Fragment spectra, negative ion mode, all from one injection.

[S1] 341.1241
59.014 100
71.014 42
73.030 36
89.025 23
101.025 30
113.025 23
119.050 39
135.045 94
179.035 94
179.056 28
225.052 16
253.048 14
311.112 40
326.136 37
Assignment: Ion formula C16H21O8-; adduct and structure open. Likely class: Organooxygen compounds. CE 27.5.
Fragment ions: 59.014 = C2H3O2-; 71.014 = C3H3O2-; 73.030 = C3H5O2-; 89.025 = C3H5O3-; 101.025 = C4H5O3-; 113.025 = C5H5O3-; 119.050 = C8H7O-; 135.045 = C8H7O2-; 179.035 = C9H7O4- loss of C7H14O4; 179.056 = C6H11O6- loss of C10H10O2

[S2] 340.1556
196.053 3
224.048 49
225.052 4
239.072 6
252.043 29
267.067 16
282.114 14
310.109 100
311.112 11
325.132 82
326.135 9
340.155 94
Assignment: Ion C20H22NO4-, likely [M-H]- of C20H23NO4; structure open. CE 27.5.
Fragment ions: 224.048 = C14H8O3-•; 239.072 = C15H11O3- loss of C5H11NO; 252.043 = C15H8O4-•; 267.067 = C16H11O4- loss of C4H11N; 282.114 = C17H16NO3- loss of C3H6O; 310.109 = C18H16NO4- loss of C2H6; 325.132 = C19H19NO4-•; 340.155 = C20H22NO4- (precursor)

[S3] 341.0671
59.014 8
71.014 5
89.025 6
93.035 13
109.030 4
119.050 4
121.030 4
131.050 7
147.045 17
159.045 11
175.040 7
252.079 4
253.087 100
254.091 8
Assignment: Ion C18H13O7-, likely [M-H]- of C18H14O7; structure open. CE 27.5.
Fragment ions: 59.014 = C2H3O2-; 71.014 = C3H3O2-; 89.025 = C3H5O3-; 93.035 = C6H5O-; 109.030 = C6H5O2-; 119.050 = C8H7O-; 121.030 = C7H5O2-; 131.050 = C9H7O-; 147.045 = C9H7O2- loss of C9H6O5; 159.045 = C10H7O2- loss of C8H6O5; 175.040 = C10H7O3- loss of C8H6O4; 253.087 = C16H13O3- loss of C2O4

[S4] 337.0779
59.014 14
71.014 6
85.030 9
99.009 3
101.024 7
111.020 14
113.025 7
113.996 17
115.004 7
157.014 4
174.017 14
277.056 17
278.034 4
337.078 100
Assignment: Formula C12H18O11, ion [M-H]-. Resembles ascorbyl glucoside (O=C1OC(C(O)CO)C(O)=C1OC1OC(CO)C(O)C(O)C1O) but not peak for peak; possibly an isomer. Belongs to Fatty Acyls. CE 27.5.
Fragment ions: 59.014 = C2H3O2-; 71.014 = C3H3O2-; 85.030 = C4H5O2-; 99.009 = C4H3O3-; 101.024 = C4H5O3-; 113.025 = C5H5O3-; 113.996 = C4H2O4-•; 115.004 = C4H3O4-; 157.014 = C6H5O5- loss of C6H12O6; 174.017 = C6H6O6-•; 277.056 = C10H13O9- loss of C2H4O2; 337.078 = C12H17O11- (precursor)

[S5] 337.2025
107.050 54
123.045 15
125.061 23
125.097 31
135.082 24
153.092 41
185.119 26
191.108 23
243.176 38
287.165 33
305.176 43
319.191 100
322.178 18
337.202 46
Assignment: Ion C19H29O5-, likely [M-H]- of C19H30O5; structure open. Likely class: Fatty Acyls. CE 27.5.
Fragment ions: 107.050 = C7H7O-; 123.045 = C7H7O2-; 125.061 = C7H9O2-; 125.097 = C8H13O-; 135.082 = C9H11O-; 153.092 = C9H13O2- loss of C10H16O3; 185.119 = C10H17O3- loss of C9H12O2; 191.108 = C12H15O2- loss of C7H14O3; 243.176 = C17H23O- loss of C2H6O4; 287.165 = C18H23O3- loss of CH6O2; 305.176 = C18H25O4- loss of CH4O; 319.191 = C19H27O4- loss of H2O; 322.178 = C18H26O5-•; 337.202 = C19H29O5- (precursor)

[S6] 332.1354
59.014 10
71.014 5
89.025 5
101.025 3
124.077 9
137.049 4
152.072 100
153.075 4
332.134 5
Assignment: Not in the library, but it fragments like Hydroxytyrosol 1-O-glucoside (OCC1OC(OCCc2ccc(O)c(O)c2)C(O)C(O)C1O) offset by +17.0265 = +H3N. (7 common, 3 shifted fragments) That gives C14H22NO8-. The link is tentative. CE 27.5.
Fragment ions: 59.014 = C2H3O2-; 71.014 = C3H3O2-; 89.025 = C3H5O3-; 101.025 = C4H5O3-; 124.077 = C7H10NO-; 152.072 = C8H10NO2- loss of C6H12O6; 332.134 = C14H22NO8- (precursor)

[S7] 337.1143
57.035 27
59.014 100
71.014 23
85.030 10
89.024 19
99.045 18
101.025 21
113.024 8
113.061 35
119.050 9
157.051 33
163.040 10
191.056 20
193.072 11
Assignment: Ion C13H21O10-, likely [M-H]- of C13H22O10; structure open. Likely class: Fatty Acyls. CE 27.5.
Fragment ions: 57.035 = C3H5O-; 59.014 = C2H3O2-; 71.014 = C3H3O2-; 85.030 = C4H5O2-; 89.024 = C3H5O3-; 99.045 = C5H7O2-; 101.025 = C4H5O3-; 113.024 = C5H5O3-; 113.061 = C6H9O2-; 119.050 = C8H7O-; 157.051 = C7H9O4- loss of C6H12O6; 163.040 = C9H7O3- loss of C4H14O7; 191.056 = C7H11O6- loss of C6H10O4; 193.072 = C7H13O6- loss of C6H8O4

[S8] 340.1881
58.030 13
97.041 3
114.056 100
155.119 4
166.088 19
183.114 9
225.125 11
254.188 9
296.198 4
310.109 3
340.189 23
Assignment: Ion C16H26N3O5-, likely [M-H]- of C16H27N3O5; structure open. CE 27.5.
Candidates for C16H27N3O5 [M-H]-, with the chance of each: CC(=O)NC(C)C(=O)NC(CC(C)C)C(=O)N1CCCC1C(=O)O (in silico): 0.11; not listed: 0.89
Fragment ions: 58.030 = C2H4NO-; 114.056 = C5H8NO2-; 155.119 = C8H15N2O- loss of C8H11NO4; 166.088 = C9H12NO2- loss of C7H14N2O3; 183.114 = C9H15N2O2- loss of C7H11NO3; 225.125 = C11H17N2O3- loss of C5H9NO2; 254.188 = C13H24N3O2- loss of C3H2O3; 340.189 = C16H26N3O5- (precursor)

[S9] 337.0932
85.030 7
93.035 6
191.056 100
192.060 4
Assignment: Formula C16H18O8, ion [M-H]-. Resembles 1,3,4-trihydroxy-5-[(E)-3-(4-hydroxyphenyl)prop-2-enoyl]oxycyclohexane-1-carboxylic acid (O=C(C=Cc1ccc(O)cc1)OC1CC(O)(C(=O)O)CC(O)C1O) but not peak for peak; possibly an isomer. Class: Organic oxygen compounds / Organooxygen compounds. CE 27.5.
Fragment ions: 93.035 = C6H5O-; 191.056 = C7H11O6- loss of C9H6O2

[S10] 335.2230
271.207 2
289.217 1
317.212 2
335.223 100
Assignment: Ion formula C20H31O4-; adduct and structure open. Likely class: Prenol lipids. CE 27.5.
Fragment ions: 271.207 = C19H27O- loss of CH2O2 + H2O; 289.217 = C19H29O2- loss of CH2O2; 317.212 = C20H29O3- loss of H2O; 335.223 = C20H31O4- (precursor)

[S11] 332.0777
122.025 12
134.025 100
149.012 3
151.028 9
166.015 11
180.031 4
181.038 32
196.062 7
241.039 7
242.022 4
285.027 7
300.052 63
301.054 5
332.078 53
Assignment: Ion C16H14NO7-, likely [M-H]- of C16H15NO7; structure open. Likely class: Benzene and substituted derivatives. CE 27.5.
Candidates for C16H15NO7 [M-H]-, with the chance of each: COC(=O)c1c(NC(=O)c2cc(O)ccc2O)ccc(O)c1OC (in silico): 0.08; COC(=O)c1cc(O)c(O)cc1NC(=O)c1cc(O)ccc1OC: 0.05; not listed: 0.87
Fragment ions: 122.025 = C6H4NO2-; 134.025 = C7H4NO2- loss of C9H10O5; 166.015 = C7H4NO4- loss of C9H10O3; 180.031 = C8H6NO4- loss of C8H8O3; 181.038 = C8H7NO4-•; 196.062 = C9H10NO4- loss of C7H4O3; 300.052 = C15H10NO6- loss of CH4O; 332.078 = C16H14NO7- (precursor)

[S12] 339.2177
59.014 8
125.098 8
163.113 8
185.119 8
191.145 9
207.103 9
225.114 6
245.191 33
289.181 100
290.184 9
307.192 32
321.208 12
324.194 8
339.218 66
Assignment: Ion C19H31O5-, likely [M-H]- of C19H32O5; structure open. Likely class: Fatty Acyls. CE 27.5.
Candidates for C19H32O5 [M-H]-, with the chance of each: CCCCCC(C=CC1C(O)CC(=O)C1CCCCC(=O)O)OC: 0.07; CCC=CCC(O)C=CC(=O)C(CCCCCCCC(=O)O)OC (in silico): 0.03; not listed: 0.90
Fragment ions: 59.014 = C2H3O2-; 125.098 = C8H13O-; 163.113 = C11H15O- loss of C8H16O4; 185.119 = C10H17O3- loss of C9H14O2; 191.145 = C13H19O- loss of C6H12O4; 207.103 = C12H15O3- loss of C7H16O2; 225.114 = C12H17O4- loss of C7H14O; 245.191 = C17H25O- loss of C2H6O4; 289.181 = C18H25O3- loss of CH6O2; 307.192 = C18H27O4- loss of CH4O; 321.208 = C19H29O4- loss of H2O; 339.218 = C19H31O5- (precursor)

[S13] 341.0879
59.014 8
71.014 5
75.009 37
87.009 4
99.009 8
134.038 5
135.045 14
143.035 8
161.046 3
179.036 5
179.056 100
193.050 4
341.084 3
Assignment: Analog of 2-[(E)-3-(3,4-dihydroxyphenyl)prop-2-enoyl]oxy-3,4-dihydroxy-2-methylbutanoic acid (CC(OC(=O)C=Cc1ccc(O)c(O)c1)(C(=O)O)C(O)CO); mass difference +30.0106, +CH2O. 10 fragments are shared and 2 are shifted. Likely C15H18O9, observed as [M-H]-. The scaffold is a hypothesis. CE 27.5.
Fragment ions: 59.014 = C2H3O2-; 71.014 = C3H3O2-; 75.009 = C2H3O3-; 87.009 = C3H3O3-; 135.045 = C8H7O2-; 179.036 = C9H7O4- loss of C6H10O5; 179.056 = C6H11O6- loss of C9H6O3; 341.084 = C15H17O9- (precursor)

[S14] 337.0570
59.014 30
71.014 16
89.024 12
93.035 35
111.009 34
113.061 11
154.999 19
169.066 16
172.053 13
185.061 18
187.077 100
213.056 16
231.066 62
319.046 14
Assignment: Ion C15H13O9-, likely [M-H]- of C15H14O9; structure open. CE 27.5.
Candidates for C15H14O9 [M-H]-, with the chance of each: O=C(O)CC(C(=O)O)C(O)(C(=O)O)C(=O)C=Cc1ccc(O)cc1: 0.10; not listed: 0.90
Fragment ions: 59.014 = C2H3O2-; 71.014 = C3H3O2-; 89.024 = C3H5O3-; 93.035 = C6H5O-; 111.009 = C5H3O3-; 169.066 = C12H9O- loss of C3H4O8; 172.053 = C11H8O2-•; 185.061 = C12H9O2- loss of C3H4O7; 187.077 = C12H11O2- loss of C3H2O7; 213.056 = C13H9O3- loss of C2H4O6; 231.066 = C13H11O4- loss of C2H2O5; 319.046 = C15H11O8- loss of H2O

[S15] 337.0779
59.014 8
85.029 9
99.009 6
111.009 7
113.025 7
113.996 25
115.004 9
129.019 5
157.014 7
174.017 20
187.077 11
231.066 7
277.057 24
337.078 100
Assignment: Level 3: C12H18O11 | [M-H]- | ascorbyl glucoside or isomer | OC(CO)C1OC(=O)C(OC2OC(CO)C(O)C(O)C2O)=C1O. Class: Lipids and lipid-like molecules / Fatty Acyls. CE 27.5.
Fragment ions: 59.014 = C2H3O2-; 85.029 = C4H5O2-; 99.009 = C4H3O3-; 111.009 = C5H3O3-; 113.025 = C5H5O3-; 113.996 = C4H2O4-•; 115.004 = C4H3O4-; 129.019 = C5H5O4-; 157.014 = C6H5O5- loss of C6H12O6; 174.017 = C6H6O6-•; 277.057 = C10H13O9- loss of C2H4O2; 337.078 = C12H17O11- (precursor)

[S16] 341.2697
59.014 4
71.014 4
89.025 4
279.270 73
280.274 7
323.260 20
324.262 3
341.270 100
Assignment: Ion C20H37O4-, likely [M-H]- of C20H38O4; structure open. Likely class: Fatty Acyls. CE 27.5.
Candidates for C20H38O4 [M-H]-, with the chance of each: Eicosanedioic acid, O=C(O)CCCCCCCCCCCCCCCCCCC(=O)O: 0.29; 2,6,10,14-tetramethylhexadecanedioic acid, CC(CCCC(C)CCCC(C)C(=O)O)CCCC(C)CC(=O)O: 0.08; not listed: 0.63
Fragment ions: 59.014 = C2H3O2-; 71.014 = C3H3O2-; 89.025 = C3H5O3-; 279.270 = C19H35O- loss of CH2O3; 323.260 = C20H35O3- loss of H2O; 341.270 = C20H37O4- (precursor)

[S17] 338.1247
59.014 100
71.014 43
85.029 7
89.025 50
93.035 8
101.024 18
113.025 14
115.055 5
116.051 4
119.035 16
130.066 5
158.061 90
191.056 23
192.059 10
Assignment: Ion C16H20NO7-, likely [M-H]- of C16H21NO7; structure open. CE 27.5.
Fragment ions: 59.014 = C2H3O2-; 71.014 = C3H3O2-; 85.029 = C4H5O2-; 89.025 = C3H5O3-; 93.035 = C6H5O-; 101.024 = C4H5O3-; 113.025 = C5H5O3-; 115.055 = C9H7-; 116.051 = C8H6N-; 119.035 = C4H7O4-; 130.066 = C9H8N-; 158.061 = C10H8NO- loss of C6H12O6; 191.056 = C7H11O6- loss of C9H9NO

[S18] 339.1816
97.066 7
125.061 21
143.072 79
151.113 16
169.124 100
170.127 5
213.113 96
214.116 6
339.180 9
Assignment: Ion formula C18H27O6-; adduct and structure open. CE 27.5.
Fragment ions: 97.066 = C6H9O-; 125.061 = C7H9O2-; 143.072 = C7H11O3- loss of C11H16O3; 151.113 = C10H15O- loss of C8H12O5; 169.124 = C10H17O2- loss of C8H10O4; 213.113 = C11H17O4- loss of C7H10O2; 339.180 = C18H27O6- (precursor)

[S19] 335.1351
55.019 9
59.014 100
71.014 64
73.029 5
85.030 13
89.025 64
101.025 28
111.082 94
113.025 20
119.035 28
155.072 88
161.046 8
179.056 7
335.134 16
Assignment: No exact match. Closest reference: 2-methylidene-4-[(2R,3R,4S,5S,6R)-3,4,5-trihydroxy-6-(hydroxymethyl)oxan-2-yl]oxybutanoic acid, C=C(CCOC1OC(CO)C(O)C(O)C1O)C(=O)O ([M-H]- 277.0929), shifted by +58.0419 (+C3H6O). 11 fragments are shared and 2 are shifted. That gives C14H24O9 ([M-H]-). The link is tentative. CE 27.5.
Fragment ions: 55.019 = C3H3O-; 59.014 = C2H3O2-; 71.014 = C3H3O2-; 73.029 = C3H5O2-; 85.030 = C4H5O2-; 89.025 = C3H5O3-; 101.025 = C4H5O3-; 113.025 = C5H5O3-; 119.035 = C4H7O4-; 155.072 = C8H11O3- loss of C6H12O6; 335.134 = C14H23O9- (precursor)

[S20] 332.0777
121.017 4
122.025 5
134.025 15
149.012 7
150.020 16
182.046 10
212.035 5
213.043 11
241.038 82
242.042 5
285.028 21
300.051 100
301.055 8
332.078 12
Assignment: Ion C16H14NO7-, likely [M-H]- of C16H15NO7; structure open. Likely class: Benzene and substituted derivatives. CE 27.5.
Candidates for C16H15NO7 [M-H]-, with the chance of each: COC(=O)c1c(NC(=O)c2cc(O)ccc2O)ccc(O)c1OC (in silico): 0.08; COC(=O)c1cc(O)c(O)cc1NC(=O)c1cc(O)ccc1OC: 0.05; not listed: 0.87
Fragment ions: 122.025 = C6H4NO2-; 134.025 = C7H4NO2- loss of C9H10O5; 150.020 = C7H4NO3- loss of C9H10O4; 182.046 = C8H8NO4- loss of C8H6O3; 213.043 = C12H7NO3-•; 241.038 = C13H7NO4-•; 300.051 = C15H10NO6- loss of CH4O; 332.078 = C16H14NO7- (precursor)

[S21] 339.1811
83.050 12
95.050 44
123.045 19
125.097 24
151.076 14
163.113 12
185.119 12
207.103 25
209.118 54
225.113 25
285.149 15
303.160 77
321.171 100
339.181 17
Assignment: Ion C18H27O6-, likely [M-H]- of C18H28O6; structure open. CE 27.5.
Fragment ions: 83.050 = C5H7O-; 95.050 = C6H7O-; 123.045 = C7H7O2-; 125.097 = C8H13O-; 151.076 = C9H11O2- loss of C9H16O4; 163.113 = C11H15O- loss of C7H12O5; 185.119 = C10H17O3- loss of C8H10O3; 207.103 = C12H15O3- loss of C6H12O3; 209.118 = C12H17O3- loss of C6H10O3; 225.113 = C12H17O4- loss of C6H10O2; 285.149 = C18H21O3- loss of 3 H2O; 303.160 = C18H23O4- loss of 2 H2O; 321.171 = C18H25O5- loss of H2O; 339.181 = C18H27O6- (precursor)

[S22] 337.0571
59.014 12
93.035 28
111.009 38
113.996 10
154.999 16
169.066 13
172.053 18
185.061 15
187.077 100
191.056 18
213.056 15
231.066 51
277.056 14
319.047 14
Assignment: Ion C15H13O9-, likely [M-H]- of C15H14O9; structure open. CE 27.5.
Candidates for C15H14O9 [M-H]-, with the chance of each: O=C(O)CC(C(=O)O)C(O)(C(=O)O)C(=O)C=Cc1ccc(O)cc1: 0.10; not listed: 0.90
Fragment ions: 59.014 = C2H3O2-; 93.035 = C6H5O-; 111.009 = C5H3O3-; 113.996 = C4H2O4-•; 169.066 = C12H9O- loss of C3H4O8; 172.053 = C11H8O2-•; 185.061 = C12H9O2- loss of C3H4O7; 187.077 = C12H11O2- loss of C3H2O7; 213.056 = C13H9O3- loss of C2H4O6; 231.066 = C13H11O4- loss of C2H2O5; 319.047 = C15H11O8- loss of H2O

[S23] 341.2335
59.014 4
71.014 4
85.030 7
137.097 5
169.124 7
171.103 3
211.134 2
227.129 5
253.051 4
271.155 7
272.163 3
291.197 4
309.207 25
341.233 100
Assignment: Ion C19H33O5-, likely [M-H]- of C19H34O5; structure open. CE 27.5.
Candidates for C19H34O5 [M-H]-, with the chance of each: 13-Hydroxy-9-methoxy-10-oxo-11-octadecenoic acid, CCCCCC(O)C=CC(=O)C(CCCCCCCC(=O)O)OC: 0.15; 9-hydroxy-13-methoxy-12-oxooctadec-10-enoic acid, CCCCCC(OC)C(=O)C=CC(O)CCCCCCCC(=O)O: 0.07; not listed: 0.78
Fragment ions: 59.014 = C2H3O2-; 71.014 = C3H3O2-; 85.030 = C4H5O2-; 137.097 = C9H13O-; 169.124 = C10H17O2- loss of C9H16O3; 171.103 = C9H15O3- loss of C10H18O2; 211.134 = C12H19O3- loss of C7H14O2; 227.129 = C12H19O4- loss of C7H14O; 271.155 = C14H23O5- loss of C5H10; 291.197 = C18H27O3- loss of CH6O2; 309.207 = C18H29O4- loss of CH4O; 341.233 = C19H33O5- (precursor)

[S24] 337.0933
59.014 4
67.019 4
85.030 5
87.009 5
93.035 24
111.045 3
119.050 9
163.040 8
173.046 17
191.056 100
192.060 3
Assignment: Formula C16H18O8, ion [M-H]-. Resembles 1,3,4-trihydroxy-5-[(E)-3-(4-hydroxyphenyl)prop-2-enoyl]oxycyclohexane-1-carboxylic acid (O=C(C=Cc1ccc(O)cc1)OC1CC(O)(C(=O)O)CC(O)C1O) but not peak for peak; possibly an isomer. Compound class: Organooxygen compounds. CE 27.5.
Fragment ions: 93.035 = C6H5O-; 111.045 = C6H7O2-; 163.040 = C9H7O3- loss of C7H10O5; 173.046 = C7H9O5- loss of C9H8O3; 191.056 = C7H11O6- loss of C9H6O2

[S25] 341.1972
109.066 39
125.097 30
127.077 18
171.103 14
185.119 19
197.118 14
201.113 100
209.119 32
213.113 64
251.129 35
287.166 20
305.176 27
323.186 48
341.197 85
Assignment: Ion C18H29O6-, likely [M-H]- of C18H30O6; structure open. CE 27.5.
Fragment ions: 109.066 = C7H9O-; 125.097 = C8H13O-; 127.077 = C7H11O2-; 171.103 = C9H15O3- loss of C9H14O3; 185.119 = C10H17O3- loss of C8H12O3; 197.118 = C11H17O3- loss of C7H12O3; 201.113 = C10H17O4- loss of C8H12O2; 209.119 = C12H17O3- loss of C6H12O3; 213.113 = C11H17O4- loss of C7H12O2; 251.129 = C14H19O4- loss of C4H10O2; 287.166 = C18H23O3- loss of 3 H2O; 305.176 = C18H25O4- loss of 2 H2O; 323.186 = C18H27O5- loss of H2O; 341.197 = C18H29O6- (precursor)

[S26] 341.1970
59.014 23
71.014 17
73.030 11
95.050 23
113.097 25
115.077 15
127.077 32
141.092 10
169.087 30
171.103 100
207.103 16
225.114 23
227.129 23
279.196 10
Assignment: Ion formula C18H29O6-; adduct and structure open. CE 27.5.
Fragment ions: 59.014 = C2H3O2-; 71.014 = C3H3O2-; 73.030 = C3H5O2-; 95.050 = C6H7O-; 113.097 = C7H13O-; 115.077 = C6H11O2-; 127.077 = C7H11O2-; 141.092 = C8H13O2-; 169.087 = C9H13O3- loss of C9H16O3; 171.103 = C9H15O3- loss of C9H14O3; 207.103 = C12H15O3- loss of C6H14O3; 225.114 = C12H17O4- loss of C6H12O2; 227.129 = C12H19O4- loss of C6H10O2; 279.196 = C17H27O3- loss of CH2O3

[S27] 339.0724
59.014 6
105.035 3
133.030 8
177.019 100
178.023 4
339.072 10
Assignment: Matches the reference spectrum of Esculin. Formula C15H16O9, ion [M-H]-, structure O=c1ccc2cc(OC3OC(CO)C(O)C(O)C3O)c(O)cc2o1. Ambiguous: Cichoriin (O=c1ccc2cc(O)c(OC3OC(CO)C(O)C(O)C3O)cc2o1) fits too. Class: Phenylpropanoids and polyketides / Coumarins and derivatives. CE 27.5.
Fragment ions: 105.035 = C7H5O-; 133.030 = C8H5O2-; 177.019 = C9H5O4- loss of C6H10O5; 339.072 = C15H15O9- (precursor)

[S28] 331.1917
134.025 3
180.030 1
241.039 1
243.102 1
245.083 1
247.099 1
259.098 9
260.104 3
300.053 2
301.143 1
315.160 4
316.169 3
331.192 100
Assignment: Ion formula C20H27O4-; adduct and structure open. Likely class: Prenol lipids. CE 27.5.
Fragment ions: 243.102 = C15H15O3- loss of C5H12O; 245.083 = C14H13O4- loss of C6H14; 247.099 = C14H15O4- loss of C6H12; 259.098 = C15H15O4- loss of C5H12; 315.160 = C19H23O4- loss of CH4; 316.169 = C19H24O4-•; 331.192 = C20H27O4- (precursor)

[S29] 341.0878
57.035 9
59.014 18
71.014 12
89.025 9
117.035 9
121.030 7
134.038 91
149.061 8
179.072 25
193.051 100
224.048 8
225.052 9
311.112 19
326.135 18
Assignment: Ion C15H17O9-, likely [M-H]- of C15H18O9; structure open. Likely class: Cinnamic acids and derivatives. CE 27.5.
Fragment ions: 57.035 = C3H5O-; 59.014 = C2H3O2-; 71.014 = C3H3O2-; 89.025 = C3H5O3-; 117.035 = C8H5O-; 121.030 = C7H5O2-; 134.038 = C8H6O2-•; 149.061 = C9H9O2- loss of C6H8O7; 179.072 = C10H11O3- loss of C5H6O6; 193.051 = C10H9O4- loss of C5H8O5

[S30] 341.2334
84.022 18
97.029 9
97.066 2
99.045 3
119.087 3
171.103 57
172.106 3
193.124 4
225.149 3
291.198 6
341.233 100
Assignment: Ion C19H33O5-, likely [M-H]- of C19H34O5; structure open. Likely class: Fatty Acyls. CE 27.5.
Fragment ions: 97.029 = C5H5O2-; 99.045 = C5H7O2-; 119.087 = C9H11-; 171.103 = C9H15O3- loss of C10H18O2; 193.124 = C12H17O2- loss of C7H16O3; 225.149 = C13H21O3- loss of C6H12O2; 291.198 = C18H27O3- loss of CH6O2; 341.233 = C19H33O5- (precursor)

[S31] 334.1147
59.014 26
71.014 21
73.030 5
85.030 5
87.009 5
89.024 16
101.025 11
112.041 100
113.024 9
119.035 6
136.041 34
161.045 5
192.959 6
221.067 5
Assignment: Tentative composition C13H20NO9-. CE 27.5.
Fragment ions: 59.014 = C2H3O2-; 71.014 = C3H3O2-; 73.030 = C3H5O2-; 85.030 = C4H5O2-; 87.009 = C3H3O3-; 89.024 = C3H5O3-; 101.025 = C4H5O3-; 112.041 = C5H6NO2-; 113.024 = C5H5O3-; 119.035 = C4H7O4-; 136.041 = C7H6NO2- loss of C6H14O7; 161.045 = C6H9O5- loss of C7H11NO4; 221.067 = C8H13O7- loss of C5H7NO2

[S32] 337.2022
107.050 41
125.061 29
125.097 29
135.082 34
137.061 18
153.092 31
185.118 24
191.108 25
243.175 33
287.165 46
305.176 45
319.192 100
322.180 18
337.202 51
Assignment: Ion C19H29O5-, likely [M-H]- of C19H30O5; structure open. Likely class: Fatty Acyls. CE 27.5.
Fragment ions: 107.050 = C7H7O-; 125.061 = C7H9O2-; 125.097 = C8H13O-; 135.082 = C9H11O-; 137.061 = C8H9O2-; 153.092 = C9H13O2- loss of C10H16O3; 185.118 = C10H17O3- loss of C9H12O2; 191.108 = C12H15O2- loss of C7H14O3; 243.175 = C17H23O- loss of C2H6O4; 287.165 = C18H23O3- loss of CH6O2; 305.176 = C18H25O4- loss of CH4O; 319.192 = C19H27O4- loss of H2O; 322.180 = C18H26O5-•; 337.202 = C19H29O5- (precursor)

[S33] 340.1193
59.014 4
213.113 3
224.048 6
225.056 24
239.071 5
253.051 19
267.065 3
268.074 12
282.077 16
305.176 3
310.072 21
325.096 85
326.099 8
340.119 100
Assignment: Ion formula C19H18NO5-; adduct and structure open. CE 27.5.
Fragment ions: 59.014 = C2H3O2-; 225.056 = C14H9O3- loss of C5H9NO2; 239.071 = C15H11O3- loss of C4H7NO2; 253.051 = C15H9O4- loss of C4H9NO; 268.074 = C16H12O4-•; 282.077 = C16H12NO4- loss of C3H6O; 310.072 = C17H12NO5- loss of C2H6; 325.096 = C18H15NO5-•; 340.119 = C19H18NO5- (precursor)

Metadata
Species named by the depositors: Aconitum carmichaelii
Instrument: Q Exactive
Project: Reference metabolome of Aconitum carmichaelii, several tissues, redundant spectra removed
